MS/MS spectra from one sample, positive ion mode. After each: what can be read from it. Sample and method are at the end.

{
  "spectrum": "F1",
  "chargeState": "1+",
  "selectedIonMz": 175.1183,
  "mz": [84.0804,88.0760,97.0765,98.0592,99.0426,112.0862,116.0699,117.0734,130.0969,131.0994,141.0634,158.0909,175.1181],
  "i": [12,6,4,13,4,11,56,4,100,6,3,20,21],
  "assignment": ["C5H10N+ loss of CH5N3O2","C4H10NO+ loss of C2H5N3O","","C5H8NO+ loss of CH7N3O","","C5H10N3+ loss of CH5NO2","C5H10NO2+ (piece *CCCC(N)C(=O)O)","","C5H12N3O+ loss of CH3NO","","","C6H12N3O2+ loss of NH3","C6H15N4O2+ precursor"]
}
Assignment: Arginine, NC(N)=NCCCC(N)C(=O)O; C6H14N4O2, [M+H]+. No standard was run. Class: Carboxylic acids and derivatives. Confidence 0.90. tR 0.2 min.
Candidates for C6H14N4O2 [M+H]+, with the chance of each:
90% Arginine, NC(N)=NCCCC(N)C(=O)O
10% none of these

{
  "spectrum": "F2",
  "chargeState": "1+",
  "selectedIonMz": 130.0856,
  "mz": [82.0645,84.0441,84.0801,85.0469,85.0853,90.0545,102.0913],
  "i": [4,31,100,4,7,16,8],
  "assignment": ["","C4H6NO+ loss of C2H6O","C5H10N+ loss of CH2O2","","","C3H8NO2+ loss of C3H4","C5H12NO+ loss of CO"]
}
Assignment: The ion is C6H12NO2+. Class: Carboxylic acids and derivatives. May be an in-source fragment. Confidence 1.00. tR 0.2 min.

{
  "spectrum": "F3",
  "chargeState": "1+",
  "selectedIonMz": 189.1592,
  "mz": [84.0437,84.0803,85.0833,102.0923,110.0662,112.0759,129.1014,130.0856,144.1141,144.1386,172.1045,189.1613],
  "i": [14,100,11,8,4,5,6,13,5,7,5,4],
  "assignment": ["C4H6NO+","C5H10N+","","","","C6H10NO+ loss of C3H11NO","C6H13N2O+ loss of C3H8O","C6H12NO2+ loss of C3H9N","","","",""]
}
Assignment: The ion is C9H21N2O2+. Class: Carboxylic acids and derivatives. Confidence 1.00. tR 0.2 min.

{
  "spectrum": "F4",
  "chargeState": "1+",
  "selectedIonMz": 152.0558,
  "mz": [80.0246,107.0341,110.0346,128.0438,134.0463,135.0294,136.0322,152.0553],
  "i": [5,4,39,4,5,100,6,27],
  "assignment": ["","","C4H4N3O+ loss of CH2N2","","C5H4N5+ loss of H2O","C5H3N4O+ loss of NH3","","C5H6N5O+ precursor"]
}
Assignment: guanine, C5H5N5O, [M+H]+, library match (level 2). SMILES c1nc2[nH]c(N)nc(=O)c2[nH]1 The spectrum does not separate it from Isoguanine (Nc1nc(=O)[nH]c2nc[nH]c12). (Imidazopyrimidines). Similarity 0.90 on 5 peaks. tR 0.4 min.

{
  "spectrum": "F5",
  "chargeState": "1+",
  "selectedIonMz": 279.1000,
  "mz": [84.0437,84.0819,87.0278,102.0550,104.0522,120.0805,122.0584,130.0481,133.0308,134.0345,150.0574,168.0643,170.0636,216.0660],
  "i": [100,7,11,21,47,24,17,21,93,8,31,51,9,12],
  "assignment": ["C4H6NO+","","","C4H8NO2+","C4H10NS+","","C7H8NO+","C5H8NO3+","C5H9O2S+","","C5H12NO2S+","C8H10NO3+","",""]
}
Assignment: C10H18N2O5S, [M+H]+: gamma-Glutamylmethionine or an isomer (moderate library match). CSCCC(NC(=O)CCC(N)C(=O)O)C(=O)O. (Organic acids and derivatives / Carboxylic acids and derivatives). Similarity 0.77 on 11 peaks. tR 0.5 min.

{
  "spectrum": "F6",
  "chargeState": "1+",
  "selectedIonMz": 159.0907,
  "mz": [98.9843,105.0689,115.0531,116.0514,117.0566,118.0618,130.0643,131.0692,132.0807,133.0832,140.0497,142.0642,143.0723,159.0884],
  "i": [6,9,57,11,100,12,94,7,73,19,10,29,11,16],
  "assignment": ["","C8H9+ loss of C2H2N2","C9H7+ loss of CH4N2","","C8H7N+•","","C9H8N+ loss of CH3N","","C9H10N+ loss of HCN","","","C10H8N+ loss of NH3","C10H9N+•",""]
}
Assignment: Likely formula C10H10N2 ([M+H]+, ion C10H11N2+). Class: Indoles and derivatives. Confidence 0.94. tR 1.0 min.
Candidates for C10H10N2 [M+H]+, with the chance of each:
39% 1,2,3,4-tetrahydropyrrolo[2,3-b]indole, c1ccc2c3c([nH]c2c1)NCC3
10% 3-(aziridin-2-yl)-1H-indole, c1ccc2c(C3CN3)c[nH]c2c1
6% 2-(1H-indol-3-yl)ethanimine, N=CCc1c[nH]c2ccccc12
45% none of these

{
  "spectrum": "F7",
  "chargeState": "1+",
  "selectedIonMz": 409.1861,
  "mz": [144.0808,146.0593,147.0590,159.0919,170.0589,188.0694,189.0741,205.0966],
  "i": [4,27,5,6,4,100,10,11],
  "assignment": ["","C9H8NO+","","","","C11H10NO2+","","C11H13N2O2+"]
}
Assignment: The ion is C22H25N4O4+. Class: Indoles and derivatives. Confidence 0.99. tR 1.0 min.
Candidates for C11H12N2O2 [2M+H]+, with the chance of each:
30% Tryptophan, NC(Cc1c[nH]c2ccccc12)C(=O)O
70% none of these

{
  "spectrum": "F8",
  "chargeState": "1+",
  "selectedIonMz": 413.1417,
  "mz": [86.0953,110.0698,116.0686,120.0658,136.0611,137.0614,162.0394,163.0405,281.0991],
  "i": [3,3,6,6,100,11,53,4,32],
  "assignment": ["","","","","C5H6N5+ protonated adenine","","","",""]
}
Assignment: N6-Threonylcarbamoyladenosine, C15H20N6O8, [M+H]+, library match (level 2). SMILES CC(O)C(NC(=O)Nc1ncnc2c1ncn2C1OC(CO)C(O)C1O)C(=O)O. Compound class: Nucleosides, nucleotides, and analogues > Purine nucleosides. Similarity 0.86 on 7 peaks. tR 2.4 min.

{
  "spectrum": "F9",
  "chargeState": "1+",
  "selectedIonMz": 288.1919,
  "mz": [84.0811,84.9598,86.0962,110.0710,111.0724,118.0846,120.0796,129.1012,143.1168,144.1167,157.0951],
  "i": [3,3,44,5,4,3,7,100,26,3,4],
  "assignment": ["","","C5H12N+","C5H8N3+","","","C8H10N+","C6H13N2O+","C7H15N2O+","",""]
}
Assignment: Likely formula C13H25N3O4 ([M+H]+, ion C13H26N3O4+). Confidence 0.97. tR 2.5 min.
Candidates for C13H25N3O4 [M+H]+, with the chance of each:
6% Gly-Val-Ile, CCC(C)C(NC(=O)C(NC(=O)CN)C(C)C)C(=O)O
4% Gly-Val-Leu, CC(C)CC(NC(=O)C(NC(=O)CN)C(C)C)C(=O)O
90% none of these

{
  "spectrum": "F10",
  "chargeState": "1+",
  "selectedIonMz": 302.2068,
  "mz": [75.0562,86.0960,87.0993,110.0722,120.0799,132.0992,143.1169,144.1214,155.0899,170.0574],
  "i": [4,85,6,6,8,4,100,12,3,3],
  "assignment": ["","C5H12N+","","","C8H10N+","","C7H15N2O+","","",""]
}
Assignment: Likely formula C14H27N3O4 ([M+H]+, ion C14H28N3O4+). Confidence 0.98. tR 3.0 min.
Candidates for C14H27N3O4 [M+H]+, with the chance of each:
17% Gly-Ile-Ile, CCC(C)C(NC(=O)C(NC(=O)CN)C(C)CC)C(=O)O
5% Gly-Leu-Ile, CCC(C)C(NC(=O)C(CC(C)C)NC(=O)CN)C(=O)O
4% Gly-Ile-Leu, CCC(C)C(NC(=O)CN)C(=O)NC(CC(C)C)C(=O)O
74% none of these

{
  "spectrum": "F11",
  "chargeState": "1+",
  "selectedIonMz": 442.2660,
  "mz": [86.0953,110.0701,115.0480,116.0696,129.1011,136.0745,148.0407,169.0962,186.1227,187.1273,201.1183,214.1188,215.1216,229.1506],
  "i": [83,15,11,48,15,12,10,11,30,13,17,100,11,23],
  "assignment": ["C5H12N+","C5H8N3+","","C5H10NO2+","C6H13N2O+","C8H10NO+","","C8H13N2O2+","C8H16N3O2+","","","","",""]
}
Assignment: Likely formula C20H35N5O6 ([M+H]+, ion C20H36N5O6+). Confidence 0.94. tR 3.1 min.

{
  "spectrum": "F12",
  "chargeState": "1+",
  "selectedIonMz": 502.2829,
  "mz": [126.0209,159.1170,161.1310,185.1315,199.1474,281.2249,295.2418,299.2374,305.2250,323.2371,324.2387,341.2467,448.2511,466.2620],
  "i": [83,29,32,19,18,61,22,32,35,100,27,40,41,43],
  "assignment": ["C2H8NO3S+","","C12H17+","C14H17+","C15H19+","","","C18H35OS+","C23H29+","C20H35OS+","","C23H33O2+","",""]
}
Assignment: Likely formula C25H43NO7S ([M+H]+, ion C25H44NO7S+). Class: Steroids and steroid derivatives. Confidence 0.99. tR 3.6 min.
Candidates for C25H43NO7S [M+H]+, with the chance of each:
21% CC(CC(=O)NCCS(=O)(=O)O)C1CCC2C3C(O)C(O)C4CC(O)CCC4(C)C3CCC12C (in silico)
5% CC12CCC(O)CC1CC(O)C1C2CC(O)C2(C)C(CCCC(=O)NCCS(=O)(=O)O)CCC12
3% CC(CC(=O)NCCS(=O)(=O)O)C1CCC2C3C(O)CC4CC(O)CCC4(C)C3CC(O)C12C
71% none of these

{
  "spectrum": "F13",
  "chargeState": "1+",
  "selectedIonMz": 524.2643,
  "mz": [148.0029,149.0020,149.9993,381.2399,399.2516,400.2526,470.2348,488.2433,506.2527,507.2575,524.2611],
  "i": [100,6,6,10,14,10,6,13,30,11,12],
  "assignment": ["","C6H6NaOS+","","C20H38NaO3S+","C20H40NaO4S+","","","","C25H41NNaO6S+ loss of H2O","","C25H43NNaO7S+ precursor"]
}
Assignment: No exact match. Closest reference: Taurodeoxycholic acid, CC(CCC(=O)NCCS(=O)(=O)O)C1CCC2C3CCC4CC(O)CCC4(C)C3CC(O)C12C ([M+Na]+ 522.2860), shifted by +1.9793 (+O -CH2). That gives C25H43NO7S ([M+Na]+). The scaffold is a hypothesis. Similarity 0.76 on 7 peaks. tR 3.7 min.

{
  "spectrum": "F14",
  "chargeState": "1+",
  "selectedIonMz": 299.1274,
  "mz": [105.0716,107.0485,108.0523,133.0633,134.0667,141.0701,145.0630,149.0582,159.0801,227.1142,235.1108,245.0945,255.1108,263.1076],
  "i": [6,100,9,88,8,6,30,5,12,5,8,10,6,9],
  "assignment": ["","C7H7O+ (piece *Cc1cccc(O)c1)","","C9H9O+","","","C10H9O+","C9H9O2+","C11H11O+","","C17H15O+ loss of CH2O2 + H2O","C18H13O+ loss of 3 H2O","",""]
}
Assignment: [M+H]+ of Enterolactone (C18H18O4); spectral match. O=C1OCC(Cc2cccc(O)c2)C1Cc1cccc(O)c1. Belongs to Lignans, neolignans and related compounds > Furanoid lignans. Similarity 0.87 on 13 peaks. tR 3.8 min.

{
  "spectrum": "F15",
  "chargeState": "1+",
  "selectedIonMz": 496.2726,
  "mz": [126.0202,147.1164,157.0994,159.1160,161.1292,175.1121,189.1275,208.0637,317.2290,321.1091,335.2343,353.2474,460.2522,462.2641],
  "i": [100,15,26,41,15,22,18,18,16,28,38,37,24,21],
  "assignment": ["C2H8NO3S+","C11H15+","C12H13+","C12H15+","","","","","","","C24H31O+","C21H37O2S+","",""]
}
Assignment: The ion is C26H42NO6S+. Another ion of the same compound would help confirm this. Confidence 0.97. tR 3.8 min.

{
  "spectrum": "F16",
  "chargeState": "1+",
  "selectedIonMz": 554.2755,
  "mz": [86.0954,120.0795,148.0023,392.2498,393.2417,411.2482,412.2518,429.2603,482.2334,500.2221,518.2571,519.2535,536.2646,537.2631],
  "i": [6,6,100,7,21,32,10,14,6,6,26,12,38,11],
  "assignment": ["C5H12N+","C8H10N+","","","","","","","","","","","",""]
}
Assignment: Likely formula C26H45NO8S ([M+Na]+, ion C26H45NNaO8S+). Class: Steroids and steroid derivatives. Confidence 0.92. tR 3.8 min.
Candidates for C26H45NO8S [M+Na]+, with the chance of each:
8% CC(CCC(=O)NCCS(=O)(=O)O)C1CCC2C3C(O)C(O)C4CC(O)CCC4(C)C3CC(O)C12C (in silico)
4% CC(CCC(=O)NCCS(=O)(=O)O)C1CCC2C3C(O)CC4C(O)C(O)CCC4(C)C3CC(O)C12C
88% none of these

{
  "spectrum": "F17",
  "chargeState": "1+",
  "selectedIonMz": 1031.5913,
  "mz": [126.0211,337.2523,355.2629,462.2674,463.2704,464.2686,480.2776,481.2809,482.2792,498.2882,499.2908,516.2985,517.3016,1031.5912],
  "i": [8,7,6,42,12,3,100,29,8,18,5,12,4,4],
  "assignment": ["C2H8NO3S+","C21H37OS+","C21H39O2S+","","","","","","","","","","","C52H91N2O14S2+ precursor"]
}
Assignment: The ion is C52H91N2O14S2+. Class: Steroids and steroid derivatives. Confidence 1.00. tR 3.9 min.
Candidates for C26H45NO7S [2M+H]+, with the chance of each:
30% taurohyocholic acid, CC(CCC(=O)NCCS(=O)(=O)O)C1CCC2C3C(O)C(O)C4CC(O)CCC4(C)C3CCC12C
70% none of these

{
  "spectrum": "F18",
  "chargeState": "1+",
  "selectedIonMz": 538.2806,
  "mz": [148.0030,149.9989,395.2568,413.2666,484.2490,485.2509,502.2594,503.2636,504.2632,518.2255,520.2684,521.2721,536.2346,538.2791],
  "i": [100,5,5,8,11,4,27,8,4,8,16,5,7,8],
  "assignment": ["","C7H4NOS+","C21H40NaO3S+","C21H42NaO4S+","","","","","","","C26H43NNaO6S+ loss of H2O","","","C26H45NNaO7S+ precursor"]
}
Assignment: The ion is C26H45NNaO7S+. Class: Steroids and steroid derivatives. Confidence 1.00. tR 4.0 min.

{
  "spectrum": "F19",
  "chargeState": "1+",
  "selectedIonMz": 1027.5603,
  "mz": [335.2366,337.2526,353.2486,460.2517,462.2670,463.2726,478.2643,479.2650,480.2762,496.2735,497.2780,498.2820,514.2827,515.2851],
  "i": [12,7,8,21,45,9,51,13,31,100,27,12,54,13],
  "assignment": ["","C21H37OS+","C21H37O2S+","","","","","","","","","","",""]
}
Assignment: The ion is C52H87N2O14S2+. Class: Steroids and steroid derivatives. Confidence 0.99. tR 4.1 min.

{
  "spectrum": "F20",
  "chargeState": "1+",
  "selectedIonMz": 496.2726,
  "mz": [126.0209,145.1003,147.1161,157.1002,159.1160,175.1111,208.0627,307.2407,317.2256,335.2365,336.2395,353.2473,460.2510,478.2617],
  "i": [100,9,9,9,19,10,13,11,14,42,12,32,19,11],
  "assignment": ["C2H8NO3S+","C11H13+","C11H15+","C12H13+","C12H15+","C12H15O+","C7H14NO4S+","C23H31+","C24H29+","","","C21H37O2S+","",""]
}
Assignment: The ion is C26H42NO6S+. Class: Steroids and steroid derivatives. Confidence 1.00. Possibly an in-source product of F19. tR 4.2 min.

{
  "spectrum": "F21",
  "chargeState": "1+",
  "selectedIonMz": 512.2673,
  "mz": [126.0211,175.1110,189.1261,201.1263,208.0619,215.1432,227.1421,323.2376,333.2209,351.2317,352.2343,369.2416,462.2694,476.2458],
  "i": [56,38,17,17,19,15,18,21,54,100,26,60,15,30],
  "assignment": ["C2H8NO3S+","C12H15O+","C13H17O+","C14H17O+","C7H14NO4S+","","C16H19O+","C20H35OS+","","C21H35O2S+","","C24H33O3+","","C26H38NO5S+ loss of 2 H2O"]
}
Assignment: Level 3: related to the [M+H-H2O]+ ion of taurohyocholic acid, CC(CCC(=O)NCCS(=O)(=O)O)C1CCC2C3C(O)C(O)C4CC(O)CCC4(C)C3CCC12C, with +O -H2 (+13.9793 Da). Ion formula C26H42NO7S+. Reads as CH2 oxidized to a carbonyl. The link is tentative. tR 4.5 min.

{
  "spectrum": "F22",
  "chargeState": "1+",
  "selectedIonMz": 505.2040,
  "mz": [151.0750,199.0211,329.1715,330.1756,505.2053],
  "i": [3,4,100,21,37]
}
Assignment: Likely formula C24H34O10 ([M+Na]+, ion C24H34NaO10+). Confidence 0.94. tR 4.5 min.

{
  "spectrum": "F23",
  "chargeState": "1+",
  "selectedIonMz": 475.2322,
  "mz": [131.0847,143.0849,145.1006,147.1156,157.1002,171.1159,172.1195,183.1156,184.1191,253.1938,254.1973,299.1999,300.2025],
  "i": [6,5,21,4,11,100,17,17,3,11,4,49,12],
  "assignment": ["C10H11+","C11H11+","C11H13+","C11H15+","C12H13+","C13H15+","","C14H15+","","C19H25+","","C20H27O2+",""]
}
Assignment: Likely formula C26H34O8 ([M+H]+, ion C26H35O8+). Confidence 0.92. tR 4.7 min.

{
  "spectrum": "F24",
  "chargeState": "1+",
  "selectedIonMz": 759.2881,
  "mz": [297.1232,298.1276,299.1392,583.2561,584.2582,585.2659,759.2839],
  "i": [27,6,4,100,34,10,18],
  "assignment": ["C20H15N3+•","","","","","","C39H43N4O12+ precursor"]
}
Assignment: Likely formula C39H42N4O12 ([M+H]+, ion C39H43N4O12+). Class: Tetrapyrroles and derivatives. Confidence 0.96. tR 4.8 min.

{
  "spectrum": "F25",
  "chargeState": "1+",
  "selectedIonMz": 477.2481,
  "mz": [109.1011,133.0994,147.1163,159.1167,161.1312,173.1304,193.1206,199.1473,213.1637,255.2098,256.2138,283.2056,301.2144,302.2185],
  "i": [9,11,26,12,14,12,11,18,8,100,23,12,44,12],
  "assignment": ["C8H13+","C10H13+","C11H15+","C12H15+","C12H17+","","C12H17O2+","C15H19+","","C19H27+","","","C20H29O2+",""]
}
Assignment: The ion is C26H37O8+. Confidence 0.96. tR 4.9 min.

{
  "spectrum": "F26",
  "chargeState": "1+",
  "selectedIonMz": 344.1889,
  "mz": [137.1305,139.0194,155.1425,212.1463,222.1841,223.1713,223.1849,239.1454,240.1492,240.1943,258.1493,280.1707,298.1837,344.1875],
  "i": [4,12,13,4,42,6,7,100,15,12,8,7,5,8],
  "assignment": ["","C7H7OS+","C10H19O+","","C14H24NO+","","","C14H23OS+","","C14H26NO2+","","C16H26NOS+ loss of CH2O2 + H2O","","C17H30NO4S+ precursor"]
}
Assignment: Tentative composition C17H30NO4S+. Confidence 0.57. tR 5.0 min.

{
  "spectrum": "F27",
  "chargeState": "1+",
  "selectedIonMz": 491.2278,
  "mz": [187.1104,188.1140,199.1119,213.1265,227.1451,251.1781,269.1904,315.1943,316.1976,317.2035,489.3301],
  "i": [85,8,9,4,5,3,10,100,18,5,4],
  "assignment": ["C13H15O+","","","","","","","C20H27O3+","","",""]
}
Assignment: Likely formula C26H34O9 ([M+H]+, ion C26H35O9+). Confidence 0.98. tR 5.3 min.
Candidates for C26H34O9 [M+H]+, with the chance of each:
19% CC(C)c1ccc2c(c1)C(=O)CC1C(C)(C(=O)OC3OC(C(=O)O)C(O)C(O)C3O)CCCC21C (in silico)
81% none of these

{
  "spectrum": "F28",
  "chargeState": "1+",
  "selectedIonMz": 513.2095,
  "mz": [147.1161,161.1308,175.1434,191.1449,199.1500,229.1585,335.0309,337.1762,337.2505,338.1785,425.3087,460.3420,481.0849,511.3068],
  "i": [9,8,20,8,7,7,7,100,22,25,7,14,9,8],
  "assignment": ["C11H15+","C12H17+","","","","","","C20H26NaO3+","","","","","",""]
}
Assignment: The ion is C26H34NaO9+. Confidence 0.90. tR 5.3 min.

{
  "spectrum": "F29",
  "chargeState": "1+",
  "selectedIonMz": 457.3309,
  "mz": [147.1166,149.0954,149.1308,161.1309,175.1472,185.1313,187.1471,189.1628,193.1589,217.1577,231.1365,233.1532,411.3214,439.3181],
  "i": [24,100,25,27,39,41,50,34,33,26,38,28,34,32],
  "assignment": ["C11H15+","C10H13O+","C11H17+","C12H17+","C13H19+","C14H17+","C14H19+","C14H21+","","C15H21O+","C15H19O2+","C15H21O2+","C28H43O2+ loss of CH2O2","C29H43O3+ loss of H2O"]
}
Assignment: Likely formula C29H44O4 ([M+H]+, ion C29H45O4+). Confidence 0.85. tR 5.3 min.
Candidates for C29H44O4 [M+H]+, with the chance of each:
9% 30-Norhederagenin, C=C1CCC2(C(=O)O)CCC3(C)C(=CCC4C5(C)CCC(O)C(C)(CO)C5CCC43C)C2C1
4% CC(C)=CCCC1=C2C(CC3(C)C2CC(O)C2C4(C)CCC(O)C(C)C4CCC23C)OC1=O
87% none of these

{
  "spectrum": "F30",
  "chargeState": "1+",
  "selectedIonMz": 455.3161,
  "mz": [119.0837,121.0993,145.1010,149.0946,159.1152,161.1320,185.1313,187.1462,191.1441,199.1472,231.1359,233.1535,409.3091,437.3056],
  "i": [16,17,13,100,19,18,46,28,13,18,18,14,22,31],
  "assignment": ["","","C11H13+","C10H13O+","C12H15+","C12H17+","C14H17+","C14H19+","","C15H19+","C15H19O2+","","C28H41O2+ loss of CH2O2",""]
}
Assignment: The ion is C29H43O4+. Confidence 1.00. tR 5.6 min.

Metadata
Source: Mus musculus
Acquired on: maXis
Preparation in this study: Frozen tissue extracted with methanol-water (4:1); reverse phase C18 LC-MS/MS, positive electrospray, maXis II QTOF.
Run details: treatment: gavage of labeled Phe-CA; medium: protein restricted; sex: female; method: C18 reverse phase, ESI positive, maXis II; extract: methanol-water (4:1); material: small intestine; latitude and longitude as deposited: 32.88 N, 117.23 W
Title: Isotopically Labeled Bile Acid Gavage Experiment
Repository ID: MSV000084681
